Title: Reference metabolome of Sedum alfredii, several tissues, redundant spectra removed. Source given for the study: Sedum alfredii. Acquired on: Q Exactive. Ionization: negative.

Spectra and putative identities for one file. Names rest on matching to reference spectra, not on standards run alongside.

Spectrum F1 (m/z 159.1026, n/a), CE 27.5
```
159.1026 100 [C8H15O3- precursor]
157.0868 1
157.0659 3
145.0660 9
144.0581 2
143.0499 1
141.0921 1 [C8H13O2- (loss of H2O)]
130.0422 1
129.0194 2
123.0815 1 [C8H11O- (loss of 2 H2O)]
116.9286 2
114.9491 1
113.0973 19 [C7H13O- (loss of CH2O2)]
113.0246 1
111.0816 1
111.0089 1
101.0244 1 [C4H5O3- (loss of C4H10)]
99.9261 1
99.0089 1
97.0658 1 [C6H9O- (loss of C2H6O2)]
87.0087 1 [C3H3O3- (loss of C5H12)]
85.0295 1
83.0138 1
73.0295 3 [C3H5O2- (loss of C5H10O)]
71.0138 2 [C3H3O2- (loss of C5H12O)]
59.0137 2 [C2H3O2- (loss of C6H12O)]
```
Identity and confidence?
The ion is C8H15O3-. (p = 1.00)

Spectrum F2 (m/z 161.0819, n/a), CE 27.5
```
161.0818 100 [C7H13O4- precursor]
117.0558 30 [C5H9O3- (loss of C2H4O)]
115.0764 11 [C6H11O2- (loss of CH2O2)]
115.0401 48 [C5H7O3- (loss of C2H6O)]
100.0485 2
99.0452 70 [C5H7O2- (loss of C2H6O2)]
87.0451 17 [C4H7O2- (loss of C3H6O2)]
85.0294 2
73.0295 2
71.0502 23 [C4H7O- (loss of C3H6O3)]
71.0138 10 [C3H3O2- (loss of C4H10O2)]
```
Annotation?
The ion is C7H13O4-. (p = 1.00)

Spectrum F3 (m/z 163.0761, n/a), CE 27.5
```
163.0764 5 [C10H11O2- precursor]
149.0565 3
148.0530 88 [C9H8O2-•]
147.0454 2
121.0298 2
120.0534 4
119.0502 100 [C8H7O- (loss of C2H4O)]
69.9813 3
59.0137 3
```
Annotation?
The ion is C10H11O2-. Likely class: Phenols. (p = 1.00)

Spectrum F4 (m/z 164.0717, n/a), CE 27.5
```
164.0717 60 [C9H10NO2- precursor]
148.0486 4
147.0452 100 [C9H7O2- (loss of NH3)]
103.0553 7 [C8H7- (loss of CH3NO2)]
91.0553 2
72.0091 33 [C2H2NO2- (loss of C7H8)]
```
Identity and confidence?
Phenylalanine, NC(Cc1ccccc1)C(=O)O; C9H11NO2, [M-H]-. No standard was run. Likely class: Carboxylic acids and derivatives. (p = 0.97).
Possible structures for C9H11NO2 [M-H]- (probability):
  Phenylalanine, NC(Cc1ccccc1)C(=O)O: 97%
  not listed: 3%

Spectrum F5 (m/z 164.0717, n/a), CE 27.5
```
164.0716 100 [C9H10NO2- precursor]
153.0429 2
152.0354 1
150.0328 1
149.0482 5 [C8H7NO2-•]
147.0450 1 [C9H7O2- (loss of NH3)]
137.0800 1
137.0484 2 [C7H7NO2-•]
136.0768 14 [C8H10NO- (loss of CO)]
136.0410 2 [C7H6NO2- (loss of C2H4)]
124.0400 1
121.0532 4 [C7H7NO-•]
121.0295 12 [C7H5O2- (loss of C2H5N)]
120.0536 6
120.0455 1 [C7H6NO- (loss of C2H4O)]
119.0500 1 [C8H7O- (loss of CH3NO)]
117.9190 1
108.0819 2 [C7H10N- (loss of C2O2)]
93.0346 1 [C6H5O- (loss of C3H5NO)]
80.0506 3 [C5H6N- (loss of C4H4O2)]
77.0393 1
```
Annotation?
Likely formula C9H11NO2 ([M-H]-, ion C9H10NO2-). (p = 0.98)

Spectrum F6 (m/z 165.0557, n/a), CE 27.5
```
165.0556 17 [C9H9O3- precursor]
151.0358 3
150.0323 100 [C8H6O3-•]
147.0453 5 [C9H7O2- (loss of H2O)]
122.0375 9
121.0296 7 [C7H5O2- (loss of C2H4O)]
```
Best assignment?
The ion is C9H9O3-. Likely class: Phenols. (p = 1.00)

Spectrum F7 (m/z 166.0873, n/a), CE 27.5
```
166.0873 100 [C9H12NO2- precursor]
161.9628 2
152.0116 22
151.0639 75 [C8H9NO2-•]
148.0769 30 [C9H10NO- (loss of H2O)]
148.0400 3
143.0223 2
139.0767 9 [C8H11O2- (loss of HCN)]
138.0924 12 [C8H12NO- (loss of CO)]
138.0559 9 [C7H8NO2- (loss of C2H4)]
137.0592 3
137.0483 14 [C7H7NO2-•]
136.0769 5 [C8H10NO- (loss of CH2O)]
136.0402 4 [C7H6NO2- (loss of C2H6)]
125.0605 5 [C7H9O2- (loss of C2H3N)]
124.0767 6 [C7H10NO- (loss of C2H2O)]
123.0817 60 [C8H11O- (loss of HNCO)]
123.0455 11 [C7H7O2- (loss of C2H5N)]
122.0612 15 [C7H8NO- (loss of C2H4O)]
122.0331 7
121.0660 7 [C8H9O- (loss of CH3NO)]
112.0405 14 [C5H6NO2- (loss of C4H6)]
110.0612 12 [C6H8NO- (loss of C3H4O)]
110.0248 43 [C5H4NO2- (loss of C4H8)]
108.0457 8 [C6H6NO- (loss of C3H6O)]
108.0219 11 [C6H4O2-•]
107.0497 2
105.0711 3
97.0169 2
95.0502 5 [C6H7O- (loss of C3H5NO)]
94.0424 4
94.0296 2
70.9218 4
70.9180 5
66.0349 3 [C4H4N- (loss of C5H8O2)]
58.0296 2
```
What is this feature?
The ion is C9H12NO2-. (p = 0.98)

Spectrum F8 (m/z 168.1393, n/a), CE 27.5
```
168.1392 12 [C10H18NO- precursor]
125.0245 6
58.0297 100 [C2H4NO- (loss of C8H14)]
```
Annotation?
Likely formula C10H19NO ([M-H]-, ion C10H18NO-). (p = 0.98)

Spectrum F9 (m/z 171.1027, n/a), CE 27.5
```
171.1026 100 [C9H15O3- precursor]
153.0917 1 [C9H13O2- (loss of H2O)]
143.0714 1 [C7H11O3- (loss of C2H4)]
127.1130 6 [C8H15O- (loss of CO2)]
127.0764 2 [C7H11O2- (loss of C2H4O)]
125.0973 3 [C8H13O- (loss of CH2O2)]
99.9258 2
99.0816 1 [C6H11O- (loss of C3H4O2)]
99.0083 1 [C4H3O3- (loss of C5H12)]
```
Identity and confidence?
The ion is C9H15O3-. (p = 1.00)

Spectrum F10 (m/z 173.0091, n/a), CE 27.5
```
173.0090 9 [C6H5O6- precursor]
154.9988 8
142.9986 39 [C5H3O5- (loss of CH2O)]
131.0827 43
129.0195 11 [C5H5O4- (loss of CO2)]
128.0717 2
124.9880 9
115.0036 2
112.9881 49 [C4HO4- (loss of C2H4O2)]
111.0450 4
111.0088 100 [C5H3O3- (loss of CH2O3)]
101.0245 5 [C4H5O3- (loss of C2O3)]
99.0088 14 [C4H3O3- (loss of C2H2O3)]
96.9696 2
93.0348 4
87.0089 4 [C3H3O3- (loss of C3H2O3)]
85.0295 62 [C4H5O2- (loss of C2O4)]
83.0140 8 [C4H3O2- (loss of C2H2O4)]
73.0294 4 [C3H5O2- (loss of C3O4)]
72.9930 5 [C2HO3- (loss of C4H4O3)]
71.0138 43 [C3H3O2- (loss of C3H2O4)]
70.0389 3
67.0189 7 [C4H3O- (loss of C2H2O5)]
61.9883 17
59.0138 6 [C2H3O2- (loss of C4H2O4)]
57.0344 3
55.0187 2
```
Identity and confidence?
The ion is C6H5O6-. (p = 1.00)

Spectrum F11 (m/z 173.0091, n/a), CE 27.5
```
173.0089 10 [C6H5O6- precursor]
154.9987 14
142.9986 32 [C5H3O5- (loss of CH2O)]
131.0826 18
129.0193 12 [C5H5O4- (loss of CO2)]
128.0717 7
124.9881 7
112.9881 20 [C4HO4- (loss of C2H4O2)]
111.0088 100 [C5H3O3- (loss of CH2O3)]
101.0243 6 [C4H5O3- (loss of C2O3)]
100.0768 3
99.0087 11 [C4H3O3- (loss of C2H2O3)]
96.9602 5
93.0345 5
87.0088 3
85.0295 50 [C4H5O2- (loss of C2O4)]
83.0139 6 [C4H3O2- (loss of C2H2O4)]
73.0294 2
72.9930 7 [C2HO3- (loss of C4H4O3)]
71.0138 23 [C3H3O2- (loss of C3H2O4)]
67.0189 5 [C4H3O- (loss of C2H2O5)]
61.9883 4
59.0138 3
58.0297 3
```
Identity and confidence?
The ion is C6H5O6-. (p = 1.00)

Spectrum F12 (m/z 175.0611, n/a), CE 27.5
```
175.0611 63 [C7H11O5- precursor]
157.0506 11 [C7H9O4- (loss of H2O)]
131.0713 8 [C6H11O3- (loss of CO2)]
115.0401 100 [C5H7O3- (*C(O)(C(=O)O)C(C)C)]
115.0037 11
113.0609 40 [C6H9O2- (loss of CH2O3)]
87.0088 10
85.0659 44 [C5H9O- (loss of C2H2O4)]
71.0138 5
59.0138 9 [C2H3O2- acetate or sugar cross-ring ion]
```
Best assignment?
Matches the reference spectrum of 2-Isopropylmalic acid. Formula C7H12O5, ion [M-H]-, structure CC(C)C(O)(CC(=O)O)C(=O)O. Compound class: Lipids and lipid-like molecules > Fatty Acyls.

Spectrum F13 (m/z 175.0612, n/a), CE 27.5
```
175.0612 29 [C7H11O5- precursor]
157.0502 3 [C7H9O4- (loss of H2O)]
115.0400 4 [C5H7O3- (loss of C2H4O2)]
115.0038 14
113.0609 16 [C6H9O2- (loss of CH2O3)]
101.0247 2
87.0452 5 [C4H7O2- (loss of C3H4O3)]
87.0088 100 [C3H3O3- (loss of C4H8O2)]
85.0659 21 [C5H9O- (loss of C2H2O4)]
71.0138 7
59.0138 21 [C2H3O2- (loss of C5H8O3)]
```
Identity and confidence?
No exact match. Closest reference: Citramalic acid, CC(O)(CC(=O)O)C(=O)O ([M-H]- 147.0299), shifted by +28.0313 (+C2H4). Formula C7H12O5, [M-H]-. The formula is firmer than the structure.

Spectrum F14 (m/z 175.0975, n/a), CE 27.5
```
175.0976 100 [C8H15O4- precursor]
131.0714 23 [C6H11O3- (loss of C2H4O)]
129.0922 6 [C7H13O2- (loss of CH2O2)]
129.0558 38 [C6H9O3- (loss of C2H6O)]
115.0765 1
115.0039 1
113.0609 45 [C6H9O2- (loss of C2H6O2)]
101.0608 18 [C5H9O2- (loss of C3H6O2)]
87.0088 3 [C3H3O3- (loss of C5H12O)]
85.0659 17 [C5H9O- (loss of C3H6O3)]
85.0295 14 [C4H5O2- (loss of C4H10O2)]
83.0503 1
71.0138 2 [C3H3O2- (loss of C5H12O2)]
69.0344 1
59.0138 2 [C2H3O2- (loss of C6H12O2)]
```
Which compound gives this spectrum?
The ion is C8H15O4-. (p = 1.00)

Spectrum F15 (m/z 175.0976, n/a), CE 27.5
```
175.0972 100 [C8H15O4- precursor]
173.0964 1
160.0886 3
159.0816 8
133.1023 2
131.0713 27 [C6H11O3- (loss of C2H4O)]
129.0922 5 [C7H13O2- (loss of CH2O2)]
129.0558 37 [C6H9O3- (loss of C2H6O)]
119.0501 1
115.0035 2
114.0641 1
113.0609 46 [C6H9O2- (loss of C2H6O2)]
101.0608 19 [C5H9O2- (loss of C3H6O2)]
91.0560 1
87.0088 2 [C3H3O3- (loss of C5H12O)]
85.0659 21 [C5H9O- (loss of C3H6O3)]
85.0295 18 [C4H5O2- (loss of C4H10O2)]
83.0502 1
71.0138 1
59.0136 1
```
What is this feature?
The ion is C8H15O4-. (p = 1.00)

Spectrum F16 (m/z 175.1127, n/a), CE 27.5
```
175.1127 100 [C12H15O- precursor]
173.0970 3
160.0894 4 [C11H12O-•]
159.0815 12 [C11H11O- (loss of CH4)]
157.1020 1 [C12H13- (loss of H2O)]
157.0660 2
147.0814 1 [C10H11O- (loss of C2H4)]
145.0661 1 [C10H9O- (loss of C2H6)]
141.0712 1 [C11H9- (loss of CH6O)]
133.1023 2 [C10H13- (loss of C2H2O)]
131.0709 1
129.0556 1
119.0504 2 [C8H7O- (loss of C4H8)]
113.0611 1
93.0711 1 [C7H9- (loss of C5H6O)]
91.0553 1 [C7H7- (loss of C5H8O)]
85.0658 1 [C5H9O- (loss of C7H6)]
83.0501 1 [C5H7O- (loss of C7H8)]
81.0345 1 [C5H5O- (loss of C7H10)]
57.0343 1 [C3H5O- (loss of C9H10)]
```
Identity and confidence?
Likely formula C12H16O ([M-H]-, ion C12H15O-). (p = 0.99)

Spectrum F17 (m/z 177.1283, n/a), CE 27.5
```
177.1284 100 [C12H17O- precursor]
175.1125 1
162.1008 1
161.0972 24 [C11H13O- (loss of CH4)]
159.1180 1
149.0970 2 [C10H13O- (loss of C2H4)]
135.1178 1 [C10H15- (loss of C2H2O)]
135.0814 1
135.0451 1
134.0737 1
123.0818 1
121.0659 9 [C8H9O- (loss of C4H8)]
119.0866 3 [C9H11- (loss of C3H6O)]
107.0502 1
106.0426 1
97.0658 1
81.0345 3 [C5H5O- (loss of C7H12)]
59.0137 1
57.0345 9 [C3H5O- (loss of C9H12)]
```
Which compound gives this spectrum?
Likely formula C12H18O ([M-H]-, ion C12H17O-). (p = 0.98).
Possible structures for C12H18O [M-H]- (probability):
  1-(3,5,5-trimethylcyclohex-2-en-1-ylidene)propan-2-one, CC(=O)C=C1C=C(C)CC(C)(C)C1: 25%
  4,4-dimethyl-3,4a,5,6,7,8-hexahydronaphthalen-2-one, CC1(C)CC(=O)C=C2CCCCC21: 14%
  3,5,5-trimethyl-6-prop-1-en-2-ylcyclohex-2-en-1-one, C=C(C)C1C(=O)C=C(C)CC1(C)C: 11%
  4a,8-Dimethyl-4,4a,5,6,7,8-hexahydro-3H-, CC1CCCC2(C)CCC(=O)C=C12: 7%
  2-methylspiro[5.5]undec-2-en-4-one, CC1=CC(=O)CC2(CCCCC2)C1: 6%
  not listed: 37%

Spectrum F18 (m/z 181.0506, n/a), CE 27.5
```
181.0506 43 [C9H9O4- precursor]
166.0273 4
163.0401 5 [C9H7O3- (loss of H2O)]
151.0400 4
151.0041 2
148.0166 5
137.0972 2
137.0609 5 [C8H9O2- (loss of CO2)]
137.0245 4
123.0453 3
109.0295 100 [C6H5O2- (loss of C3H4O2)]
93.0346 3
71.0138 2
67.0189 3
65.0396 10 [C5H5- (loss of C4H4O4)]
59.0138 2
```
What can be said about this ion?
The ion is C9H9O4-. (p = 1.00)
